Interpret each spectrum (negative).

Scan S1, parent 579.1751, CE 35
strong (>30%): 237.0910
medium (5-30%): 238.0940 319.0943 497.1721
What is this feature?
No annotation. tR 662 s.

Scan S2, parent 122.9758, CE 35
strong (>30%): 79.9571
medium (5-30%): 94.9806 [CH3O3S-] 122.9754 [C2H3O4S- (precursor)]
weak (<5%): 59.0136
Best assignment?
Likely formula C2H4O4S ([M-H]-, ion C2H3O4S-). Class: Organic sulfonic acids and derivatives. tR 663 s.
Structure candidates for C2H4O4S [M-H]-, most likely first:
  0.48 Sulfoacetaldehyde, O=CCS(=O)(=O)O
  0.04 oxirane-2-sulfonic acid, O=S(=O)(O)C1CO1
  0.48 other

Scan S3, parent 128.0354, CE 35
strong (>30%): 44.9979 [CHO2-] 45.9931 128.0349 [C5H6NO3- (precursor)]
medium (5-30%): 43.0186 [C2H3O-] 46.0012 59.0135 [C2H3O2-] 60.0169 70.0295 [C3H4NO-] 71.0136 [C3H3O2-] 82.0295 [C4H4NO-]
Which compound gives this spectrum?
Ion formula C5H6NO3-; adduct and structure open. tR 640 s.

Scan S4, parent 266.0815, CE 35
strong (>30%): 79.9571 80.9649 [HO3S-] 106.9805 [C2H3O3S-] 266.0809 [C8H16N3O5S- (precursor)]
medium (5-30%): 93.9728 136.0068 [C3H6NO3S-] 221.0596 [C7H13N2O4S-] 236.0708 [C7H14N3O4S-]
weak (<5%): 131.0823 248.0706 [C8H14N3O4S-]
Best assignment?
Likely formula C8H17N3O5S ([M-H]-, ion C8H16N3O5S-). Class: Carboxylic acids and derivatives. tR 648 s.

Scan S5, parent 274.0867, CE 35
strong (>30%): 79.9571
medium (5-30%): 80.9649 [HO3S-] 229.0523 274.0862 [C10H16N3O4S- (precursor)]
Which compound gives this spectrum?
Likely formula C10H17N3O4S ([M-H]-, ion C10H16N3O4S-). tR 621 s.
Structure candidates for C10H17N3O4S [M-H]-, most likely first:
  0.19 Nc1ccc(N(CCO)CCS(=O)(=O)O)cc1N (in silico)
  0.81 other

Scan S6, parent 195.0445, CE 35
strong (>30%): 79.9571
medium (5-30%): 59.0136 [C2H3O2-] 68.9955 80.9649 [HO3S-] 87.0561 [C3H7N2O-] 106.9805 [C2H3O3S-] 112.9853 195.0441 [C5H11N2O4S- (precursor)]
weak (<5%): 101.0019
Best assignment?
Likely formula C5H12N2O4S ([M-H]-, ion C5H11N2O4S-). tR 663 s.
Structure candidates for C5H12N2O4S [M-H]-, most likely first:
  0.30 2-(2-aminopropanoylamino)ethanesulfonic acid, CC(N)C(=O)NCCS(=O)(=O)O
  0.04 CCCN(CCS(=O)(=O)O)N=O (in silico)
  0.66 other

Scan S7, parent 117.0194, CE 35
strong (>30%): 73.0292 [C3H5O2-]
medium (5-30%): 99.0085 [C4H3O3-] 117.0190 [C4H5O4- (precursor)]
Identity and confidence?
Ion formula C4H5O4-; adduct and structure open. tR 657 s.

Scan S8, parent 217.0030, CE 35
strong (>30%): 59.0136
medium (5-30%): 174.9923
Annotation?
No annotation. tR 670 s.

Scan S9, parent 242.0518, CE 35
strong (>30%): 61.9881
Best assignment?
Ion formula C6H12NO9-; adduct and structure open. tR 614 s.

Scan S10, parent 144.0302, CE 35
strong (>30%): 41.9982 [CNO-] 61.9881 82.0296 [C4H4NO-]
medium (5-30%): 44.0138 [CH2NO-] 52.0190 [C3H2N-] 55.0186 [C3H3O-] 72.0452 [C3H6NO-] 99.0085 [C4H3O3-] 126.0194 [C5H4NO3-]
weak (<5%): 99.9254
Best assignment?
Ion formula C5H6NO4-; adduct and structure open. tR 621 s.

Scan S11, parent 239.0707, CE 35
strong (>30%): 79.9571 80.9649 [HO3S-] 106.9805 [C2H3O3S-] 239.0703 [C7H15N2O5S- (precursor)]
medium (5-30%): 59.0135 [C2H3O2-] 93.9727 131.0822 [C5H11N2O2-]
weak (<5%): 44.0138 103.0874 136.0070
What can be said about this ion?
Likely formula C7H16N2O5S ([M-H]-, ion C7H15N2O5S-). tR 644 s.

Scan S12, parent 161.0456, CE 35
strong (>30%): 57.0343 [C3H5O-] 99.0448 [C5H7O2-]
medium (5-30%): 41.0029 [C2HO-] 59.0136 [C2H3O2- acetate or sugar cross-ring ion] 101.0241 [C4H5O3-] 116.9175
What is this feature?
Level 2: Meglutol | C6H10O5 | [M-H]- | CC(O)(CC(=O)O)CC(=O)O. Belongs to Lipids and lipid-like molecules > Fatty Acyls. tR 656 s.

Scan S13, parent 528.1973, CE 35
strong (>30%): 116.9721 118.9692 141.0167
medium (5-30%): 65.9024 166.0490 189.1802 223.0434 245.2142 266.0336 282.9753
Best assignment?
Unknown. tR 632 s.

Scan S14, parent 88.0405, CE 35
strong (>30%): 41.9982 [CNO-] 44.9979 [CHO2-] 88.0401 [C3H6NO2- (precursor)]
weak (<5%): 42.9207 65.9243
Annotation?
Ion formula C3H6NO2-; adduct and structure open. tR 681 s.
Structure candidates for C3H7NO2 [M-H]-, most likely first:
  0.14 Alanine, CC(N)C(=O)O
  0.86 other

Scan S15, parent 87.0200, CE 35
strong (>30%): 41.0030 43.0299 87.0197 [C2H3N2O2- (precursor)]
medium (5-30%): 41.0141 41.9982 [CNO-] 42.9392 44.0139 [CH2NO-] 45.9666 47.9274 72.0286
Identity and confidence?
Ion formula C2H3N2O2-; adduct and structure open. Class: Carboxylic acids and derivatives. tR 600 s.

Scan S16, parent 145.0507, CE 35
strong (>30%): 81.0343 [C5H5O-] 83.0500 [C5H7O-] 101.0605 [C5H9O2-]
medium (5-30%): 87.0085 [C3H3O3-] 145.0502 [C6H9O4- (precursor)]
Identity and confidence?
Ion formula C6H9O4-; adduct and structure open. Class: Fatty Acyls. tR 658 s.

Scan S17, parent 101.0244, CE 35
strong (>30%): 55.0187 [C3H3O-] 57.0343 [C3H5O-] 59.0136 [C2H3O2-] 60.0169
medium (5-30%): 41.0030 [C2HO-] 47.9310 65.8872 80.9623 83.0137 [C4H3O2-] 101.0244 [C4H5O3- (precursor)]
What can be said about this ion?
Ion formula C4H5O3-; adduct and structure open. tR 621 s.

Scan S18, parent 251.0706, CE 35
strong (>30%): 79.9573
medium (5-30%): 80.9651 [HO3S-] 106.9808 [C2H3O3S-] 136.0073 [C3H6NO3S-] 150.0229 [C4H8NO3S-] 165.0338 [C4H9N2O3S-] 191.0495 [C6H11N2O3S-] 193.0650 [C6H13N2O3S-] 221.0600 [C7H13N2O4S-] 251.0704 [C8H15N2O5S- (precursor)]
Best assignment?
Ion formula C8H15N2O5S-; adduct and structure open. tR 619 s.

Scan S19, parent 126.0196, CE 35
strong (>30%): 82.0296 [C4H4NO-]
medium (5-30%): 41.9982 [CNO-] 126.0191 [C5H4NO3- (precursor)]
weak (<5%): 40.0531 114.1383
Annotation?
Likely formula C5H5NO3 ([M-H]-, ion C5H4NO3-). tR 622 s.
Structure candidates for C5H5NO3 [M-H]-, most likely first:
  0.13 4-hydroxy-1H-pyrrole-3-carboxylic acid, O=C(O)c1c[nH]cc1O
  0.07 2H-1,4-oxazine-5-carboxylic acid, O=C(O)C1=COCC=N1
  0.80 other

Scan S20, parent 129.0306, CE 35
strong (>30%): 41.9982 [CNO-] 86.0245 [C3H4NO2-]
medium (5-30%): 57.0343 [C3H5O-] 59.0136 [C2H3O2-] 85.0292 85.0405 [C3H5N2O-]
weak (<5%): 40.0190 44.9980 [CHO2-] 85.0656 87.0087 [C3H3O3-]
Which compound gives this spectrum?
Ion formula C4H5N2O3-; adduct and structure open. Class: Carboxylic acids and derivatives. tR 615 s.

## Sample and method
Source: Homo sapiens
Acquired on: Thermo Orbitrap Fusion Lumos Tribrid
Preparation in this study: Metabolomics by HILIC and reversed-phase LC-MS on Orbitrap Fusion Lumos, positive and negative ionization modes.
Run details: health: leukemia, short-term responder to CD19 CAR T therapy; method: HILIC negative mode; treatment: untreated control; material: CAR-T cells; outcome: Short term responders
Study: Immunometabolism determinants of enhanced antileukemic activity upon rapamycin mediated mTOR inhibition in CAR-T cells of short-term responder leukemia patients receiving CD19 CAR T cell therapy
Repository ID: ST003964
